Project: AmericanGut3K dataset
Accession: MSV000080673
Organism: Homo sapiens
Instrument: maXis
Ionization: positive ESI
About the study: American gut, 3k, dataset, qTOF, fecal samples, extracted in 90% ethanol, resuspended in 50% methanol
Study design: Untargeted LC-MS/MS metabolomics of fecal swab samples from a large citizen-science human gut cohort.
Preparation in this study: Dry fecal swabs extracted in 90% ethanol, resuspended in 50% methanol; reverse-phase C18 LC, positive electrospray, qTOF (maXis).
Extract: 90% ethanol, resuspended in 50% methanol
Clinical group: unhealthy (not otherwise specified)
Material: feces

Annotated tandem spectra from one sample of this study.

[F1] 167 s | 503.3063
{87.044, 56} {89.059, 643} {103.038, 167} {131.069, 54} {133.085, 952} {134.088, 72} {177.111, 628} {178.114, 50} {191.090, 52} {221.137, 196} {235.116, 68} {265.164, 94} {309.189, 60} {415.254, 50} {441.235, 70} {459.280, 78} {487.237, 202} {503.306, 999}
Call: Level 3: C22H46O12 | [M+H]+ | undecaethylene glycol or isomer | OCCOCCOCCOCCOCCOCCOCCOCCOCCOCCOCCO.
Annotated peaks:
m/z 87.044 C4H7O2+
m/z 89.059 C4H9O2+
m/z 131.069 C6H11O3+
m/z 133.085 C6H13O3+
m/z 177.111 C8H17O4+
m/z 221.137 C10H21O5+
m/z 265.164 C12H25O6+
m/z 503.306 C22H47O12+ precursor

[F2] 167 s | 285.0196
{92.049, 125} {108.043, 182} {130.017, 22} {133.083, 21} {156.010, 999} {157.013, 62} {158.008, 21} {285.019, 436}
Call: C10H9ClN4O2S, seen as [M+H]+; assigned to Sulfachloropyridazine, Nc1ccc(S(=O)(=O)Nc2ccc(Cl)nn2)cc1. Class: Benzene and substituted derivatives.
Annotated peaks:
m/z 92.049 C6H6N+ (loss of C4H4ClN3O2S)
m/z 108.043 C6H6NO+ (loss of C4H4ClN3OS)
m/z 156.010 C6H6NO2S+ (loss of C4H4ClN3)
m/z 285.019 C10H10ClN4O2S+ precursor
Ranked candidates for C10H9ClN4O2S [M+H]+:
Sulfachloropyridazine, Nc1ccc(S(=O)(=O)Nc2ccc(Cl)nn2)cc1, p=0.90
Sulfaclozine, Nc1ccc(S(=O)(=O)Nc2cncc(Cl)n2)cc1, p=0.04
not listed, p=0.06

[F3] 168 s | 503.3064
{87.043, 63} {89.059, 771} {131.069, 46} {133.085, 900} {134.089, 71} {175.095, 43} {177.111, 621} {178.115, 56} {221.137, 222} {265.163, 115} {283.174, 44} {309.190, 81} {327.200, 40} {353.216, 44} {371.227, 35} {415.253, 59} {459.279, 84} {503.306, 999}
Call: Level 2: undecaethylene glycol | C22H46O12 | [M+H]+ | C(COCCOCCOCCOCCOCCOCCOCCO)OCCOCCOCCO.
Annotated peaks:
m/z 87.043 C4H7O2+
m/z 89.059 C4H9O2+
m/z 131.069 C6H11O3+
m/z 133.085 C6H13O3+
m/z 175.095 C8H15O4+
m/z 177.111 C8H17O4+
m/z 221.137 C10H21O5+
m/z 265.163 C12H25O6+
m/z 283.174 C12H27O7+
m/z 327.200 C14H31O8+ (loss of C8H16O4)
m/z 503.306 C22H47O12+ precursor

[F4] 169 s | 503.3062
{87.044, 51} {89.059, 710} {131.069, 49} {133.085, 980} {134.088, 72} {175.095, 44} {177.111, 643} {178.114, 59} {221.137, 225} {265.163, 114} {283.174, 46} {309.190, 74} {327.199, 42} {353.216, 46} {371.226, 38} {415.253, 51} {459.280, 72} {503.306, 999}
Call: undecaethylene glycol, C22H46O12, [M+H]+, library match (level 2). SMILES C(COCCOCCOCCOCCOCCO)OCCOCCOCCOCCOCCO.
Annotated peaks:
m/z 87.044 C4H7O2+
m/z 89.059 C4H9O2+
m/z 131.069 C6H11O3+
m/z 133.085 C6H13O3+
m/z 175.095 C8H15O4+
m/z 177.111 C8H17O4+
m/z 221.137 C10H21O5+
m/z 265.163 C12H25O6+
m/z 283.174 C12H27O7+
m/z 327.199 C14H31O8+ (loss of C8H16O4)
m/z 503.306 C22H47O12+ precursor

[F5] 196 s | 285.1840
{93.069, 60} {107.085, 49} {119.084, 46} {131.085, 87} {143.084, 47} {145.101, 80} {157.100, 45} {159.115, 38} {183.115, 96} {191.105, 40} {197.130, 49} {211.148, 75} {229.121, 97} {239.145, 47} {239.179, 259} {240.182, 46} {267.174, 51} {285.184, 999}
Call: Composition C19H25O2+; not identified further.
Annotated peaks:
m/z 93.069 C7H9+ (loss of C12H16O2)
m/z 107.085 C8H11+ (loss of C11H14O2)
m/z 119.084 C9H11+ (loss of C10H14O2)
m/z 131.085 C10H11+ (loss of C9H14O2)
m/z 143.084 C11H11+ (loss of C8H14O2)
m/z 145.101 C11H13+ (loss of C8H12O2)
m/z 157.100 C12H13+ (loss of C7H12O2)
m/z 159.115 C12H15+ (loss of C7H10O2)
m/z 183.115 C14H15+ (loss of C5H10O2)
m/z 191.105 C12H15O2+ (loss of C7H10)
m/z 197.130 C15H17+ (loss of C4H8O2)
m/z 211.148 C16H19+ (loss of C3H6O2)
m/z 229.121 C15H17O2+ (loss of C4H8)
m/z 239.179 C18H23+ (loss of CH2O2)
m/z 267.174 C19H23O+ (loss of H2O)
m/z 285.184 C19H25O2+ precursor

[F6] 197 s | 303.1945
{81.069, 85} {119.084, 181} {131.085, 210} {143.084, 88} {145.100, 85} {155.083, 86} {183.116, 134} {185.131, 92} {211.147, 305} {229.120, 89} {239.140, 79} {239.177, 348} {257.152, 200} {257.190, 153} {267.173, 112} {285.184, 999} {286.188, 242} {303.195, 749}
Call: Composition C19H27O3+; not identified further.
Annotated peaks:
m/z 81.069 C6H9+
m/z 119.084 C9H11+ (loss of C10H16O3)
m/z 131.085 C10H11+ (loss of C9H16O3)
m/z 143.084 C11H11+ (loss of C8H16O3)
m/z 145.100 C11H13+ (loss of C8H14O3)
m/z 155.083 C12H11+ (loss of C7H16O3)
m/z 183.116 C14H15+ (loss of C5H12O3)
m/z 185.131 C14H17+ (loss of C5H10O3)
m/z 211.147 C16H19+ (loss of C3H8O3)
m/z 229.120 C15H17O2+ (loss of C4H10O)
m/z 239.140 C17H19O+ (loss of C2H8O2)
m/z 239.177 C18H23+ (loss of CH2O2 + H2O)
m/z 257.152 C17H21O2+ (loss of C2H6O)
m/z 257.190 C18H25O+ (loss of CH2O2)
m/z 267.173 C19H23O+ (loss of 2 H2O)
m/z 285.184 C19H25O2+ (loss of H2O)
m/z 303.195 C19H27O3+ precursor

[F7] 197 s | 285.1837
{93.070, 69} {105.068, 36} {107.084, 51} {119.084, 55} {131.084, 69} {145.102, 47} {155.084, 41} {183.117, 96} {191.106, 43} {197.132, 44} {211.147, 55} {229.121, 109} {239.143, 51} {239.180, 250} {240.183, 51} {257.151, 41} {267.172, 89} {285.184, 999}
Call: Composition C19H25O2+; not identified further. Possibly an in-source product of F6.
Annotated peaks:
m/z 93.070 C7H9+ (loss of C12H16O2)
m/z 105.068 C8H9+ (loss of C11H16O2)
m/z 107.084 C8H11+ (loss of C11H14O2)
m/z 119.084 C9H11+ (loss of C10H14O2)
m/z 131.084 C10H11+ (loss of C9H14O2)
m/z 145.102 C11H13+ (loss of C8H12O2)
m/z 155.084 C12H11+ (loss of C7H14O2)
m/z 183.117 C14H15+ (loss of C5H10O2)
m/z 191.106 C12H15O2+ (loss of C7H10)
m/z 197.132 C15H17+ (loss of C4H8O2)
m/z 211.147 C16H19+ (loss of C3H6O2)
m/z 229.121 C15H17O2+ (loss of C4H8)
m/z 239.143 C17H19O+ (loss of C2H6O)
m/z 239.180 C18H23+ (loss of CH2O2)
m/z 257.151 C17H21O2+ (loss of C2H4)
m/z 267.172 C19H23O+ (loss of H2O)
m/z 285.184 C19H25O2+ precursor

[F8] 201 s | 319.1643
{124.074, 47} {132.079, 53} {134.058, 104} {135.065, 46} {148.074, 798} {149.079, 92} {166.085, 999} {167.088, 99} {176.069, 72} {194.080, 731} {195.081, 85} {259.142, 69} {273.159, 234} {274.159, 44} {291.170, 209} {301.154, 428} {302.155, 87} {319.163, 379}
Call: Ion C17H23N2O4+, likely [M+H]+ of C17H22N2O4; structure open.
Annotated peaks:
m/z 124.074 C7H10NO+ (loss of C10H13NO3)
m/z 132.079 C9H10N+ (loss of C8H13NO4)
m/z 134.058 C8H8NO+ (loss of C9H15NO3)
m/z 135.065 C5H11O4+ (loss of C12H12N2)
m/z 148.074 C9H10NO+ (loss of C8H13NO3)
m/z 166.085 C9H12NO2+ (loss of C8H11NO2)
m/z 176.069 C10H10NO2+ (loss of C7H13NO2)
m/z 194.080 C10H12NO3+ (loss of C7H11NO)
m/z 259.142 C15H19N2O2+ (loss of C2H4O2)
m/z 273.159 C16H21N2O2+ (loss of CH2O2)
m/z 291.170 C16H23N2O3+ (loss of CO)
m/z 301.154 C17H21N2O3+ (loss of H2O)
m/z 319.163 C17H23N2O4+ precursor

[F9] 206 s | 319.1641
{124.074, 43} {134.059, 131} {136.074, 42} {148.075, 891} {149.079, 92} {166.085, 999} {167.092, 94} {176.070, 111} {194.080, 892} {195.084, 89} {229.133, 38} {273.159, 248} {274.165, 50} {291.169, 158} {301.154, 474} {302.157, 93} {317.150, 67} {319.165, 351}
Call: Ion C17H23N2O4+, likely [M+H]+ of C17H22N2O4; structure open.
Annotated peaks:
m/z 124.074 C7H10NO+ (loss of C10H13NO3)
m/z 134.059 C8H8NO+ (loss of C9H15NO3)
m/z 136.074 C8H10NO+ (loss of C9H13NO3)
m/z 148.075 C9H10NO+ (loss of C8H13NO3)
m/z 166.085 C9H12NO2+ (loss of C8H11NO2)
m/z 176.070 C10H10NO2+ (loss of C7H13NO2)
m/z 194.080 C10H12NO3+ (loss of C7H11NO)
m/z 273.159 C16H21N2O2+ (loss of CH2O2)
m/z 291.169 C16H23N2O3+ (loss of CO)
m/z 301.154 C17H21N2O3+ (loss of H2O)
m/z 319.165 C17H23N2O4+ precursor

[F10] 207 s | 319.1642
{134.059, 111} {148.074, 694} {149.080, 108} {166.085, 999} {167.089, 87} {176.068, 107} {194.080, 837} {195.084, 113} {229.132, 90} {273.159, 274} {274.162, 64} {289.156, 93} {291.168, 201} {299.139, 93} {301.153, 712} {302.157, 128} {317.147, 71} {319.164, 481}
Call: Ion C17H23N2O4+, likely [M+H]+ of C17H22N2O4; structure open.
Annotated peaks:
m/z 134.059 C8H8NO+ (loss of C9H15NO3)
m/z 148.074 C9H10NO+ (loss of C8H13NO3)
m/z 166.085 C9H12NO2+ (loss of C8H11NO2)
m/z 194.080 C10H12NO3+ (loss of C7H11NO)
m/z 229.132 C14H17N2O+ (loss of C3H6O3)
m/z 273.159 C16H21N2O2+ (loss of CH2O2)
m/z 289.156 C16H21N2O3+ (loss of CH2O)
m/z 291.168 C16H23N2O3+ (loss of CO)
m/z 301.153 C17H21N2O3+ (loss of H2O)
m/z 319.164 C17H23N2O4+ precursor

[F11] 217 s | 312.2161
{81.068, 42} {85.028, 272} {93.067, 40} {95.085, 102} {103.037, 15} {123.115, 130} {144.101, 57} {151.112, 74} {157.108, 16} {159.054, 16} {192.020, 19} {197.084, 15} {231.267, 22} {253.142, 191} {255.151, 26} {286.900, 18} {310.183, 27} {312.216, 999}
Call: acylcarnitine; CAR 10:2; C17H29NO4; [M+H]+.
Annotated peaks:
m/z 85.028 C4H5O2+
m/z 95.085 C7H11+
m/z 123.115 C9H15+ (loss of C8H15NO4)
m/z 144.101 C7H14NO2+ (loss of C10H16O2)
m/z 151.112 C10H15O+ (loss of C7H15NO3)
m/z 253.142 C14H21O4+ (loss of C3H9N)
m/z 312.216 C17H30NO4+ precursor

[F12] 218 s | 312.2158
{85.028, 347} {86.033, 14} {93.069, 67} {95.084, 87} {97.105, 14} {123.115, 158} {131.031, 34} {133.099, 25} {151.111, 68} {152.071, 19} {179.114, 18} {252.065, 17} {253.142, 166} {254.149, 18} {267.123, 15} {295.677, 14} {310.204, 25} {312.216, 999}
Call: acylcarnitine; CAR 10:2; C17H29NO4; [M+H]+.
Annotated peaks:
m/z 85.028 C4H5O2+
m/z 93.069 C7H9+
m/z 95.084 C7H11+
m/z 123.115 C9H15+ (loss of C8H15NO4)
m/z 151.111 C10H15O+ (loss of C7H15NO3)
m/z 152.071 C8H10NO2+ (loss of C9H20O2)
m/z 253.142 C14H21O4+ (loss of C3H9N)
m/z 312.216 C17H30NO4+ precursor

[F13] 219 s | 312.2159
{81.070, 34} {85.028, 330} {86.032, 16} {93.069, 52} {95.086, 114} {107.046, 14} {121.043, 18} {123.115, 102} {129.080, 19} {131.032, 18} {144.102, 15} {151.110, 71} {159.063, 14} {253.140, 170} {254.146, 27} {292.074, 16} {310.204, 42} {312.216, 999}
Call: acylcarnitine; CAR 10:2; C17H29NO4; [M+H]+.
Annotated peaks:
m/z 81.070 C6H9+
m/z 85.028 C4H5O2+
m/z 93.069 C7H9+
m/z 95.086 C7H11+
m/z 123.115 C9H15+ (loss of C8H15NO4)
m/z 131.032 C5H7O4+ (loss of C12H23N)
m/z 144.102 C7H14NO2+ (loss of C10H16O2)
m/z 151.110 C10H15O+ (loss of C7H15NO3)
m/z 253.140 C14H21O4+ (loss of C3H9N)
m/z 312.216 C17H30NO4+ precursor

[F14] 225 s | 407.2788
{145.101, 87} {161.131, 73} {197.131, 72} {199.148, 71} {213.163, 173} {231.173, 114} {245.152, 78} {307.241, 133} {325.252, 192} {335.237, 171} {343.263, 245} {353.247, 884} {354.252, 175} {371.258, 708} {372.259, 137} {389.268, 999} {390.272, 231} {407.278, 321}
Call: Formula C24H38O5, ion [M+H]+. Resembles 3-alpha-7-beta-12-keto (CC(CCC(=O)O)C1CCC2C3C(O)CC4CC(O)CCC4(C)C3CC(=O)C12C) but not peak for peak; possibly an isomer.
Annotated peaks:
m/z 145.101 C11H13+
m/z 161.131 C12H17+
m/z 197.131 C15H17+
m/z 199.148 C15H19+
m/z 213.163 C16H21+ (loss of C8H18O5)
m/z 231.173 C16H23O+ (loss of C8H16O4)
m/z 245.152 C16H21O2+ (loss of C8H18O3)
m/z 307.241 C23H31+ (loss of CH8O5)
m/z 325.252 C23H33O+ (loss of CH6O4)
m/z 335.237 C24H31O+ (loss of H8O4)
m/z 343.263 C23H35O2+ (loss of CH2O2 + H2O)
m/z 353.247 C24H33O2+ (loss of 3 H2O)
m/z 371.258 C24H35O3+ (loss of 2 H2O)
m/z 389.268 C24H37O4+ (loss of H2O)
m/z 407.278 C24H39O5+ precursor

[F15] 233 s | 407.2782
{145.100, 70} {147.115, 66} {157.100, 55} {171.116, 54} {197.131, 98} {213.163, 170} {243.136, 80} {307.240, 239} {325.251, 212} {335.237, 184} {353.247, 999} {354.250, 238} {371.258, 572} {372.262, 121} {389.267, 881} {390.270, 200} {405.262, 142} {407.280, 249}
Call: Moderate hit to 3-alpha-7-beta-12-keto, C(=O)(O)CCC(C)C1CCC2C3C(O)CC4CC(O)CCC4(C)C3CC(=O)C12C; C24H38O5 as [M+H]+. The formula is firmer than the structure.
Annotated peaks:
m/z 145.100 C11H13+
m/z 147.115 C11H15+
m/z 157.100 C12H13+
m/z 171.116 C13H15+
m/z 197.131 C15H17+
m/z 213.163 C16H21+ (loss of C8H18O5)
m/z 307.240 C23H31+ (loss of CH8O5)
m/z 325.251 C23H33O+ (loss of CH6O4)
m/z 335.237 C24H31O+ (loss of H8O4)
m/z 353.247 C24H33O2+ (loss of 3 H2O)
m/z 371.258 C24H35O3+ (loss of 2 H2O)
m/z 389.267 C24H37O4+ (loss of H2O)
m/z 407.280 C24H39O5+ precursor

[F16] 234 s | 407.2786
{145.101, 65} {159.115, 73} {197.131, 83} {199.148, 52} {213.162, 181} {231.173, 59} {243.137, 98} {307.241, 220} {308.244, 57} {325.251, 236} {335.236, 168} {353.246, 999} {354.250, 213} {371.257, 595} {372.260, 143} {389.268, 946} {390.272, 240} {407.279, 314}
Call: Level 3: C24H38O5 | [M+H]+ | 3-alpha-7-beta-12-keto or isomer | C1CC2C3C(O)CC4CC(O)CCC4(C)C3CC(=O)C2(C)C1C(C)CCC(=O)O.
Annotated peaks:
m/z 145.101 C11H13+
m/z 159.115 C12H15+
m/z 197.131 C15H17+
m/z 199.148 C15H19+
m/z 213.162 C16H21+ (loss of C8H18O5)
m/z 231.173 C16H23O+ (loss of C8H16O4)
m/z 307.241 C23H31+ (loss of CH8O5)
m/z 325.251 C23H33O+ (loss of CH6O4)
m/z 335.236 C24H31O+ (loss of H8O4)
m/z 353.246 C24H33O2+ (loss of 3 H2O)
m/z 371.257 C24H35O3+ (loss of 2 H2O)
m/z 389.268 C24H37O4+ (loss of H2O)
m/z 407.279 C24H39O5+ precursor

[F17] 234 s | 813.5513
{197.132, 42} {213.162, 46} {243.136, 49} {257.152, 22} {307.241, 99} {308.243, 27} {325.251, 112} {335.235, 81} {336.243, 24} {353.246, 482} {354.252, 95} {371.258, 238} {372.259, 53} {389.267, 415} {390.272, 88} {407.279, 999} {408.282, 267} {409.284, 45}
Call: Composition C48H77O10+; not identified further.
Annotated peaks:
m/z 197.132 C15H17+
m/z 213.162 C16H21+
m/z 243.136 C16H19O2+
m/z 307.241 C23H31+
m/z 325.251 C23H33O+
m/z 335.235 C24H31O+
m/z 353.246 C24H33O2+
m/z 371.258 C24H35O3+
m/z 389.267 C24H37O4+
m/z 407.279 C24H39O5+

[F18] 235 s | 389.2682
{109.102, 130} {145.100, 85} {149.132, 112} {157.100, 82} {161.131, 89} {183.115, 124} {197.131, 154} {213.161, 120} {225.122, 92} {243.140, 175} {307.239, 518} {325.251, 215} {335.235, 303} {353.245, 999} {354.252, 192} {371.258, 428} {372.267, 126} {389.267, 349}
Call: Composition C24H37O4+; not identified further. Class: Steroids and steroid derivatives. Possibly formed in the source.
Annotated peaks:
m/z 109.102 C8H13+
m/z 145.100 C11H13+
m/z 149.132 C11H17+
m/z 157.100 C12H13+
m/z 161.131 C12H17+
m/z 183.115 C14H15+
m/z 197.131 C15H17+ (loss of C9H20O4)
m/z 213.161 C16H21+ (loss of C8H16O4)
m/z 307.239 C23H31+ (loss of CH6O4)
m/z 325.251 C23H33O+ (loss of CH2O2 + H2O)
m/z 335.235 C24H31O+ (loss of 3 H2O)
m/z 353.245 C24H33O2+ (loss of 2 H2O)
m/z 371.258 C24H35O3+ (loss of H2O)
m/z 389.267 C24H37O4+ precursor

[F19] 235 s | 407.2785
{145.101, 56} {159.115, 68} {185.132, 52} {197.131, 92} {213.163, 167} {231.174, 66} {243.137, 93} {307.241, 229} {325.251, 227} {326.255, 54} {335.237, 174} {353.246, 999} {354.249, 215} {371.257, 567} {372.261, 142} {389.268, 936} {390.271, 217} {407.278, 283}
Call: Level 3: C24H38O5 | [M+H]+ | 3-alpha-7-beta-12-keto or isomer | CC(CCC(=O)O)C1CCC2C3C(O)CC4CC(O)CCC4(C)C3CC(=O)C12C.
Annotated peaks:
m/z 145.101 C11H13+
m/z 159.115 C12H15+
m/z 185.132 C14H17+
m/z 197.131 C15H17+
m/z 213.163 C16H21+ (loss of C8H18O5)
m/z 231.174 C16H23O+ (loss of C8H16O4)
m/z 307.241 C23H31+ (loss of CH8O5)
m/z 325.251 C23H33O+ (loss of CH6O4)
m/z 335.237 C24H31O+ (loss of H8O4)
m/z 353.246 C24H33O2+ (loss of 3 H2O)
m/z 371.257 C24H35O3+ (loss of 2 H2O)
m/z 389.268 C24H37O4+ (loss of H2O)
m/z 407.278 C24H39O5+ precursor

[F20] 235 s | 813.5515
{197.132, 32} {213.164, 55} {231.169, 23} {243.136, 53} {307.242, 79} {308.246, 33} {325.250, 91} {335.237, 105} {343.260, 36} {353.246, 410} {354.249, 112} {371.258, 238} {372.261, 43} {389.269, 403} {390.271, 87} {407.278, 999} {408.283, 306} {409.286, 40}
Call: Composition C48H77O10+; not identified further. Class: Steroids and steroid derivatives.
Annotated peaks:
m/z 213.164 C16H21+
m/z 243.136 C16H19O2+
m/z 307.242 C23H31+
m/z 325.250 C23H33O+
m/z 335.237 C24H31O+
m/z 353.246 C24H33O2+
m/z 371.258 C24H35O3+
m/z 389.269 C24H37O4+
m/z 407.278 C24H39O5+

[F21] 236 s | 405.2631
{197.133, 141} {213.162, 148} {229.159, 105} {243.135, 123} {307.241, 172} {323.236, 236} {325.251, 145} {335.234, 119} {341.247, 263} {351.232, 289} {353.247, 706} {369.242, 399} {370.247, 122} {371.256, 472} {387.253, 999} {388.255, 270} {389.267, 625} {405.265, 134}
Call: Composition C24H37O5+; not identified further. Class: Steroids and steroid derivatives.
Annotated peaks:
m/z 213.162 C16H21+ (loss of C8H16O5)
m/z 229.159 C16H21O+ (loss of C8H16O4)
m/z 243.135 C16H19O2+ (loss of C8H18O3)
m/z 307.241 C23H31+ (loss of CH6O5)
m/z 323.236 C23H31O+ (loss of CH6O4)
m/z 325.251 C23H33O+ (loss of CH4O4)
m/z 341.247 C23H33O2+ (loss of CH2O2 + H2O)
m/z 351.232 C24H31O2+ (loss of 3 H2O)
m/z 369.242 C24H33O3+ (loss of 2 H2O)
m/z 387.253 C24H35O4+ (loss of H2O)
m/z 405.265 C24H37O5+ precursor

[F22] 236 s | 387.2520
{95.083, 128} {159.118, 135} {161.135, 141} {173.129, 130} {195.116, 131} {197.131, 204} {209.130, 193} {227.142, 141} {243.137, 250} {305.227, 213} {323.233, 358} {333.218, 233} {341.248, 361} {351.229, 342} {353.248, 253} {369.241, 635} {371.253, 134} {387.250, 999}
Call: Level 3: related to the [M+H-H2O]+ ion of 3-alpha-7-beta-12-keto, CC(CCC(=O)O)C1CCC2C3C(O)CC4CC(O)CCC4(C)C3CC(=O)C12C, with -H2 (-2.0157 Da). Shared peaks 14, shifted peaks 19. That gives C24H35O4+. Treat the relationship as a lead only. Possibly an in-source product of F21.
Annotated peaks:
m/z 195.116 C15H15+ (loss of C9H20O4)
m/z 197.131 C15H17+ (loss of C9H18O4)
m/z 209.130 C16H17+ (loss of C8H18O4)
m/z 227.142 C16H19O+ (loss of C8H16O3)
m/z 243.137 C16H19O2+ (loss of C8H16O2)
m/z 305.227 C23H29+ (loss of CH6O4)
m/z 323.233 C23H31O+ (loss of CH2O2 + H2O)
m/z 333.218 C24H29O+ (loss of 3 H2O)
m/z 341.248 C23H33O2+ (loss of CH2O2)
m/z 351.229 C24H31O2+ (loss of 2 H2O)
m/z 369.241 C24H33O3+ (loss of H2O)
m/z 387.250 C24H35O4+ precursor

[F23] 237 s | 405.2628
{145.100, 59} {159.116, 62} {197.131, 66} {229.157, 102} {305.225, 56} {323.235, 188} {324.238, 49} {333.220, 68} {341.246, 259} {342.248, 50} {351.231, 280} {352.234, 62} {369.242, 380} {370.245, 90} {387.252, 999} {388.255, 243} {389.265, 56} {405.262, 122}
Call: Tentative: 3a-7,12-diketo-cholanic-acid (C24H36O5, [M+H]+), CC(CCC(=O)O)C1CCC2C3C(=O)CC4CC(O)CCC4(C)C3CC(=O)C12C, or a close isomer. Alternative with the same formula: CC(CCC(=O)O)C1CCC2C3C(=O)C(=O)C4CC(O)CCC4(C)C3CCC12C.
Annotated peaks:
m/z 197.131 C15H17+
m/z 305.225 C23H29+ (loss of CH8O5)
m/z 323.235 C23H31O+ (loss of CH6O4)
m/z 333.220 C24H29O+ (loss of H8O4)
m/z 341.246 C23H33O2+ (loss of CH2O2 + H2O)
m/z 351.231 C24H31O2+ (loss of 3 H2O)
m/z 369.242 C24H33O3+ (loss of 2 H2O)
m/z 387.252 C24H35O4+ (loss of H2O)
m/z 405.262 C24H37O5+ precursor

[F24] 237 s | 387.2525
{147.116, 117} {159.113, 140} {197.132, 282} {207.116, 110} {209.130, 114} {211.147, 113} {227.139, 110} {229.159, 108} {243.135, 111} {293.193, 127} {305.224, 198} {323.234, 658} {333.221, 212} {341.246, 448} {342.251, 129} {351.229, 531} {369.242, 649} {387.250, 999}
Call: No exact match. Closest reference: Dehydrocholic acid, CC(CCC(=O)O)C1CCC2C3C(=O)CC4CC(=O)CCC4(C)C3CC(=O)C12C ([M+H-H2O]+ 385.2373), shifted by +2.0157 (+H2). (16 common, 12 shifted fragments) That gives C24H35O4+. The link is tentative. Co-elutes with F21, which gives this ion as a fragment: possibly formed in the source.
Annotated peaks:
m/z 147.116 C11H15+
m/z 197.132 C15H17+ (loss of C9H18O4)
m/z 209.130 C16H17+ (loss of C8H18O4)
m/z 211.147 C16H19+ (loss of C8H16O4)
m/z 229.159 C16H21O+ (loss of C8H14O3)
m/z 243.135 C16H19O2+ (loss of C8H16O2)
m/z 305.224 C23H29+ (loss of CH6O4)
m/z 323.234 C23H31O+ (loss of CH2O2 + H2O)
m/z 333.221 C24H29O+ (loss of 3 H2O)
m/z 341.246 C23H33O2+ (loss of CH2O2)
m/z 351.229 C24H31O2+ (loss of 2 H2O)
m/z 369.242 C24H33O3+ (loss of H2O)
m/z 387.250 C24H35O4+ precursor

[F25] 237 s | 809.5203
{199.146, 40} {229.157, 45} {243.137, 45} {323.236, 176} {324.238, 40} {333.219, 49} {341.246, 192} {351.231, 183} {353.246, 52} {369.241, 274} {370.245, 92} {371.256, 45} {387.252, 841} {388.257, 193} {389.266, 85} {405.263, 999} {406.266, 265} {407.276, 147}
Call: Composition C48H73O10+; not identified further. Class: Steroids and steroid derivatives.
Annotated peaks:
m/z 199.146 C15H19+
m/z 229.157 C16H21O+
m/z 243.137 C16H19O2+
m/z 323.236 C23H31O+
m/z 333.219 C24H29O+
m/z 341.246 C23H33O2+
m/z 351.231 C24H31O2+
m/z 353.246 C24H33O2+
m/z 369.241 C24H33O3+
m/z 371.256 C24H35O3+
m/z 387.252 C24H35O4+
m/z 389.266 C24H37O4+
m/z 405.263 C24H37O5+
m/z 407.276 C24H39O5+

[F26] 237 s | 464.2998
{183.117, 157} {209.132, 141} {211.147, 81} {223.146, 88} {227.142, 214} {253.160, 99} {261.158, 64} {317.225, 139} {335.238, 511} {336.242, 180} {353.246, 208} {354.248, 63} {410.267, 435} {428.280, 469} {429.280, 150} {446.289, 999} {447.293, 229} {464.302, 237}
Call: Ion C26H42NO6+, likely [M+H]+ of C26H41NO6; structure open.
Annotated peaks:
m/z 183.117 C14H15+
m/z 209.132 C16H17+
m/z 211.147 C16H19+
m/z 223.146 C17H19+
m/z 227.142 C16H19O+
m/z 317.225 C24H29+ (loss of C2H13NO6)
m/z 335.238 C24H31O+ (loss of C2H11NO5)
m/z 353.246 C24H33O2+ (loss of C2H9NO4)
m/z 410.267 C26H36NO3+ (loss of 3 H2O)
m/z 428.280 C26H38NO4+ (loss of 2 H2O)
m/z 446.289 C26H40NO5+ (loss of H2O)
m/z 464.302 C26H42NO6+ precursor
Ranked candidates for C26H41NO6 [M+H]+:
7-oxo-glycodeoxycholate, CC(CCC(=O)NCC(=O)O)C1CCC2C3C(=O)CC4CC(O)CCC4(C)C3CC(O)C12C, p=0.44
not listed, p=0.56

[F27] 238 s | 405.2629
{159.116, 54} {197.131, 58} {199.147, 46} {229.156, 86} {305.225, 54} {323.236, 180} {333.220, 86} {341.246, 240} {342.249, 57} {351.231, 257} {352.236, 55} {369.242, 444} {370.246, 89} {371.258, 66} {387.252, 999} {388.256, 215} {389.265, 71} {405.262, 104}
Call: Tentative: 3a-7,12-diketo-cholanic-acid (C24H36O5, [M+H]+), CC(CCC(=O)O)C1CCC2C3C(=O)CC4CC(O)CCC4(C)C3CC(=O)C12C, or a close isomer. The spectrum does not separate it from CC(CCC(=O)O)C1CCC2C3C(=O)C(=O)C4CC(O)CCC4(C)C3CCC12C.
Annotated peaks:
m/z 197.131 C15H17+
m/z 199.147 C15H19+
m/z 305.225 C23H29+ (loss of CH8O5)
m/z 323.236 C23H31O+ (loss of CH6O4)
m/z 333.220 C24H29O+ (loss of H8O4)
m/z 341.246 C23H33O2+ (loss of CH2O2 + H2O)
m/z 351.231 C24H31O2+ (loss of 3 H2O)
m/z 369.242 C24H33O3+ (loss of 2 H2O)
m/z 387.252 C24H35O4+ (loss of H2O)
m/z 405.262 C24H37O5+ precursor

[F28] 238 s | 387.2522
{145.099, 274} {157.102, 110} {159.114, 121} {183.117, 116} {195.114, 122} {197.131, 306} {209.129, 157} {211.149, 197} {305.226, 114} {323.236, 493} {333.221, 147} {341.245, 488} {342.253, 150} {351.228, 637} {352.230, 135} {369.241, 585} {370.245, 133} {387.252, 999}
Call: Composition C24H35O4+; not identified further. Class: Steroids and steroid derivatives. Co-elutes with F23, which gives this ion as a fragment: possibly formed in the source.
Annotated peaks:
m/z 145.099 C11H13+
m/z 157.102 C12H13+
m/z 183.117 C14H15+
m/z 197.131 C15H17+ (loss of C9H18O4)
m/z 211.149 C16H19+ (loss of C8H16O4)
m/z 305.226 C23H29+ (loss of CH6O4)
m/z 323.236 C23H31O+ (loss of CH2O2 + H2O)
m/z 333.221 C24H29O+ (loss of 3 H2O)
m/z 341.245 C23H33O2+ (loss of CH2O2)
m/z 351.228 C24H31O2+ (loss of 2 H2O)
m/z 369.241 C24H33O3+ (loss of H2O)
m/z 387.252 C24H35O4+ precursor

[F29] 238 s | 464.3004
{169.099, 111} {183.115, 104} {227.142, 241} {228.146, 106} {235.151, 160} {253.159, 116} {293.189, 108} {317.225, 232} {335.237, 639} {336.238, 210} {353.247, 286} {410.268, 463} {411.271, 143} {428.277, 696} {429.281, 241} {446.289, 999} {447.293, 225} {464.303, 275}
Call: Composition C26H42NO6+; not identified further.
Annotated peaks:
m/z 169.099 C13H13+
m/z 183.115 C14H15+
m/z 227.142 C16H19O+
m/z 235.151 C11H23O5+
m/z 253.159 C18H21O+
m/z 317.225 C24H29+ (loss of C2H13NO6)
m/z 335.237 C24H31O+ (loss of C2H11NO5)
m/z 353.247 C24H33O2+ (loss of C2H9NO4)
m/z 410.268 C26H36NO3+ (loss of 3 H2O)
m/z 428.277 C26H38NO4+ (loss of 2 H2O)
m/z 446.289 C26H40NO5+ (loss of H2O)
m/z 464.303 C26H42NO6+ precursor
